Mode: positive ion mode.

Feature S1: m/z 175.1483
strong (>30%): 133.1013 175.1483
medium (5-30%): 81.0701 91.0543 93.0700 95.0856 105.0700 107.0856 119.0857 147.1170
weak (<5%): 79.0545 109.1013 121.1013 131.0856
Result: Fragment formulas: 147.1170 C11H15+, 119.0857 C9H11+, 105.0700 C8H9+. The ion is C13H19+. Possibly formed in the source. Eluted at 9.2 min.

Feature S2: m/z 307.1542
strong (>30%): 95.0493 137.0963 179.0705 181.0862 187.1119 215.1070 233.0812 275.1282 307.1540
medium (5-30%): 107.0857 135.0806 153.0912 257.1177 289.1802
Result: Ion C17H23O5+, likely [M+H]+ of C17H22O5; structure open. Eluted at 9.2 min.

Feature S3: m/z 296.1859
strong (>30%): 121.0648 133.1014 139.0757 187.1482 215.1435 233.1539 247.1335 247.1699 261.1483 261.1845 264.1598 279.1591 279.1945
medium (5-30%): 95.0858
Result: Assigned ions: 279.1591 C16H23O4+, 264.1598 C15H22NO3+. The ion is C16H26NO4+. Eluted at 9.2 min.

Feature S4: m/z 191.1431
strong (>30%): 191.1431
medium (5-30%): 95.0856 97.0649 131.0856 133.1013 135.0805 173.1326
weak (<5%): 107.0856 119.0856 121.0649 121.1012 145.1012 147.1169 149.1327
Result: Peaks explained: 135.0805 C9H11O+, 131.0856 C10H11+, 97.0649 C6H9O+, 95.0856 C7H11+. The ion is C13H19O+. Eluted at 9.3 min.

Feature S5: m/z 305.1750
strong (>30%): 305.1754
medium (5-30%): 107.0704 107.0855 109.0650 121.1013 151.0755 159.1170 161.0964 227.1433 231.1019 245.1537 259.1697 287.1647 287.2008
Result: Fragments: 287.1647 C18H23O3+, 245.1537 C16H21O2+, 227.1433 C16H19O+, 159.1170 C12H15+, 151.0755 C9H11O2+, 109.0650 C7H9O+. The ion is C18H25O4+. Eluted at 9.3 min.

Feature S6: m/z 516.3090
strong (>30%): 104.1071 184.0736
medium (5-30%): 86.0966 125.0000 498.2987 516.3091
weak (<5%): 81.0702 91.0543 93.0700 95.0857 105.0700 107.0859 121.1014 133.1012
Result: Fragment formulas: 184.0736 C5H15NO4P+, 104.1071 C5H14NO+, 86.0966 C5H12N+. lysophosphatidylcholine; LPC 18:4; C26H46NO7P; [M+H]+. Eluted at 9.4 min.

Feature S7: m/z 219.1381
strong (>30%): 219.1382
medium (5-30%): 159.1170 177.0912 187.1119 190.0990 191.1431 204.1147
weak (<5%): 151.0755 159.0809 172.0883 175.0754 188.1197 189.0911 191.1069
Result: The ion is C14H19O2+. Eluted at 9.4 min.

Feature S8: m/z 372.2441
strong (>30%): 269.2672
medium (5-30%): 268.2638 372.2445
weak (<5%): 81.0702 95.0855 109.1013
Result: Unknown. Eluted at 9.4 min.

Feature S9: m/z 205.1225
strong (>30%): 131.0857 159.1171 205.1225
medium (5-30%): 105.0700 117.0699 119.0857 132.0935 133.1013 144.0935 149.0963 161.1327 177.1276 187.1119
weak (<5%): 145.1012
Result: Assigned ions: 187.1119 C13H15O+, 177.1276 C12H17O+, 159.1171 C12H15+, 149.0963 C10H13O+, 131.0857 C10H11+, 119.0857 C9H11+. The ion is C13H17O2+. Eluted at 9.4 min.

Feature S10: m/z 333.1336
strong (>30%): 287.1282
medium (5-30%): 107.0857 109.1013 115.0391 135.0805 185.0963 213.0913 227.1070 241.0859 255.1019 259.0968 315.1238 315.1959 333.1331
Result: Fragment formulas: 315.1238 C18H19O5+, 287.1282 C17H19O4+, 259.0968 C15H15O4+, 227.1070 C15H15O2+, 213.0913 C14H13O2+, 109.1013 C8H13+. Ion C18H21O6+, likely [M+H]+ of C18H20O6; structure open. Eluted at 9.4 min.

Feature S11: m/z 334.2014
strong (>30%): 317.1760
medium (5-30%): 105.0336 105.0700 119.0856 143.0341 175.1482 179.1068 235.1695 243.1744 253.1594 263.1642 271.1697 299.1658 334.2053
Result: Fragments: 317.1760 C19H25O4+, 271.1697 C18H23O2+, 235.1695 C15H23O2+, 105.0700 C8H9+. Ion C19H28NO4+, likely [M+NH4]+ of C19H24O4; structure open. Eluted at 9.4 min.

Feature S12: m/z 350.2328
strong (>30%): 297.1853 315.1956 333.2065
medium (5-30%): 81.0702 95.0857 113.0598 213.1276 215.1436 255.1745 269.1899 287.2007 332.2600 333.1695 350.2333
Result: Main product ions: 333.2065 C20H29O4+, 315.1956 C20H27O3+, 297.1853 C20H25O2+, 287.2007 C19H27O2+, 215.1436 C15H19O+, 113.0598 C6H9O2+. Ion C20H32NO4+, likely [M+NH4]+ of C20H28O4; structure open. Eluted at 9.4 min.

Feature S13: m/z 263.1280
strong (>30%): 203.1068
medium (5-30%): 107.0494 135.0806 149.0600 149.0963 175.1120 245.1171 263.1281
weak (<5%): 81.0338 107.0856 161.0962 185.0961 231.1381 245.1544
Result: Fragments: 203.1068 C13H15O2+, 149.0600 C9H9O2+. The ion is C15H19O4+. Eluted at 9.5 min.

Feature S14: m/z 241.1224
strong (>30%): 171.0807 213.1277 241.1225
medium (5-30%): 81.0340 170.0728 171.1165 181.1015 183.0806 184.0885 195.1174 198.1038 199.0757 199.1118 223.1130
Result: Peaks explained: 213.1277 C15H17O+, 171.0807 C12H11O+. The ion is C16H17O2+. Eluted at 9.5 min.

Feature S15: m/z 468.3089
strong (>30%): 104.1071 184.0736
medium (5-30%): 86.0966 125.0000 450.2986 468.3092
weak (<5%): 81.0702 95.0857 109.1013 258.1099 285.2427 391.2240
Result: Main product ions: 184.0736 C5H15NO4P+, 104.1071 C5H14NO+. LPC 14:0, C22H46NO7P, [M+H]+; lysophosphatidylcholine by its class-specific fragments. Branching and the place of the chain on the backbone are not determined. Eluted at 9.5 min.

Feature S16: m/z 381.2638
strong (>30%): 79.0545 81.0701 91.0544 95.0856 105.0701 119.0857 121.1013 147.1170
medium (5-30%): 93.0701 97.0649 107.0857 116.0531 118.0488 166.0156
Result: Fragment formulas: 147.1170 C11H15+, 105.0701 C8H9+, 81.0701 C6H9+. Ion C22H37O5+, likely [M+H]+ of C22H36O5; structure open. Eluted at 9.5 min.

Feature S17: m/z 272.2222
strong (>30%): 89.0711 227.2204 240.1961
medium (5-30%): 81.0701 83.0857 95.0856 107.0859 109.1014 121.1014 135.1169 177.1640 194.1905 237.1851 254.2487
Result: Fragment formulas: 240.1961 C14H26NO2+, 194.1905 C13H24N+, 95.0856 C7H11+. The ion is C15H30NO3+. Eluted at 9.5 min.

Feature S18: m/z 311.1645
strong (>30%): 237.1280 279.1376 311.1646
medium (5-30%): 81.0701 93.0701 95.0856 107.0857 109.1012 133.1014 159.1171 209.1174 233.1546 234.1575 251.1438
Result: Assigned ions: 279.1376 C19H19O2+, 251.1438 C18H19O+, 237.1280 C17H17O+, 209.1174 C12H17O3+, 107.0857 C8H11+, 95.0856 C7H11+. The ion is C20H23O3+. Eluted at 9.6 min.

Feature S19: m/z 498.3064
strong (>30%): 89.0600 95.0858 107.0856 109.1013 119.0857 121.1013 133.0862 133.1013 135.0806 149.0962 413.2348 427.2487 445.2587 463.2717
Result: Peaks explained: 445.2587 C26H37O6+, 427.2487 C26H35O5+, 135.0806 C9H11O+. Ion C26H44NO8+, likely [M+NH4]+ of C26H40O8; structure open. Eluted at 9.6 min.

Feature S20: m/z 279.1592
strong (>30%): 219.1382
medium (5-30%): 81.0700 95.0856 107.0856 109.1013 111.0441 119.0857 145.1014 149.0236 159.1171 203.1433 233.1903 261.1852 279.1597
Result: Fragments: 219.1382 C14H19O2+, 203.1433 C14H19O+, 149.0236 C8H5O3+, 95.0856 C7H11+. The ion is C16H23O4+. Eluted at 9.6 min.

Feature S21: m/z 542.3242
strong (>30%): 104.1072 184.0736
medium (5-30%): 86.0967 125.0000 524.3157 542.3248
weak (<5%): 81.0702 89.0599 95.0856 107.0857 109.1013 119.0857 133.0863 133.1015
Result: Peaks explained: 184.0736 C5H15NO4P+, 104.1072 C5H14NO+. Lipid: LPC 20:5 (C28H48NO7P, [M+H]+). Eluted at 9.6 min.

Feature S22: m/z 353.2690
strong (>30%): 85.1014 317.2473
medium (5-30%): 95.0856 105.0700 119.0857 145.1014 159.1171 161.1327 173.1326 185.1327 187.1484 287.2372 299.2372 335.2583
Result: Fragments: 317.2473 C21H33O2+, 299.2372 C21H31O+, 287.2372 C20H31O+, 85.1014 C6H13+. Ion C21H37O4+, likely [M+H]+ of C21H36O4; structure open. Eluted at 9.7 min.

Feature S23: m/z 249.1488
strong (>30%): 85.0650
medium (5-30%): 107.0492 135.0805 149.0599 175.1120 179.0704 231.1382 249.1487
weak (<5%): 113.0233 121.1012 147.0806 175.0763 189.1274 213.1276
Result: Fragment formulas: 231.1382 C15H19O2+, 135.0805 C9H11O+, 85.0650 C5H9O+. The ion is C15H21O3+. Eluted at 9.7 min.

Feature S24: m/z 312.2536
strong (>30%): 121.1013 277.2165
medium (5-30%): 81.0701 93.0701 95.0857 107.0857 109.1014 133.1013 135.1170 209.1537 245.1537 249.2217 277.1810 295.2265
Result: Assigned ions: 277.2165 C18H29O2+, 135.1170 C10H15+, 107.0857 C8H11+, 95.0857 C7H11+, 93.0701 C7H9+, 81.0701 C6H9+. The ion is C18H34NO3+. Eluted at 9.7 min.

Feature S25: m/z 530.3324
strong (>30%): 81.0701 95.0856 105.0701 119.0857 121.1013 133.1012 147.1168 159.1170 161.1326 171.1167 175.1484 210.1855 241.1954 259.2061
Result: Peaks explained: 259.2061 C18H27O+, 241.1954 C18H25+, 161.1326 C12H17+. The ion is C27H48NO9+. Eluted at 9.7 min.

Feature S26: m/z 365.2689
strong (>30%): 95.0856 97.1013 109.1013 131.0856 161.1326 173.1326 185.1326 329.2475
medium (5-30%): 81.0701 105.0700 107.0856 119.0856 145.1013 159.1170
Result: Fragment formulas: 329.2475 C22H33O2+, 173.1326 C13H17+, 161.1326 C12H17+, 131.0856 C10H11+, 109.1013 C8H13+, 97.1013 C7H13+. Ion C22H37O4+, likely [M+H]+ of C22H36O4; structure open. Eluted at 9.7 min.

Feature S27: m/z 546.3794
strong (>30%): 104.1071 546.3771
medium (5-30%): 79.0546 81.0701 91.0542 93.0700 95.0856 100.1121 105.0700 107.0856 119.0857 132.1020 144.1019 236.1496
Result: Peaks explained: 236.1496 C10H22NO5+, 144.1019 C7H14NO2+, 100.1121 C6H14N+. LDGTS 22:6, C32H51NO6, [M+H]+; lyso-DGTS or lyso-DGTA betaine lipid by its class-specific fragments. Eluted at 9.8 min.

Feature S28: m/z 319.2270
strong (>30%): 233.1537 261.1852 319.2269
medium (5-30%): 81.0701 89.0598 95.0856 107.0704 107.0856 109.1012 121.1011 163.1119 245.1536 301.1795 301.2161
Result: Fragments: 261.1852 C17H25O2+, 233.1537 C15H21O2+. The ion is C20H31O3+. Eluted at 9.8 min.

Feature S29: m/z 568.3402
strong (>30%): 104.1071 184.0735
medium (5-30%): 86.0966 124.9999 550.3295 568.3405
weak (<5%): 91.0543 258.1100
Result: Fragment formulas: 184.0735 C5H15NO4P+, 124.9999 C2H6O4P+, 104.1071 C5H14NO+, 86.0966 C5H12N+. Level 3: LPC 22:6 | C30H50NO7P | [M+H]+. Eluted at 9.8 min.

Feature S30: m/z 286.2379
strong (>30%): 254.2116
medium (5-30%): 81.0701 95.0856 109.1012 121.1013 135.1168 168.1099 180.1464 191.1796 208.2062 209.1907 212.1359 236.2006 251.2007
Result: Fragment formulas: 254.2116 C15H28NO2+, 208.2062 C14H26N+, 95.0856 C7H11+. The ion is C16H32NO3+. Eluted at 9.9 min.

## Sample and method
Source given for the study: Ocean Environmental Samples
MS platform: Q Exactive
Method: Q Exactive
Study: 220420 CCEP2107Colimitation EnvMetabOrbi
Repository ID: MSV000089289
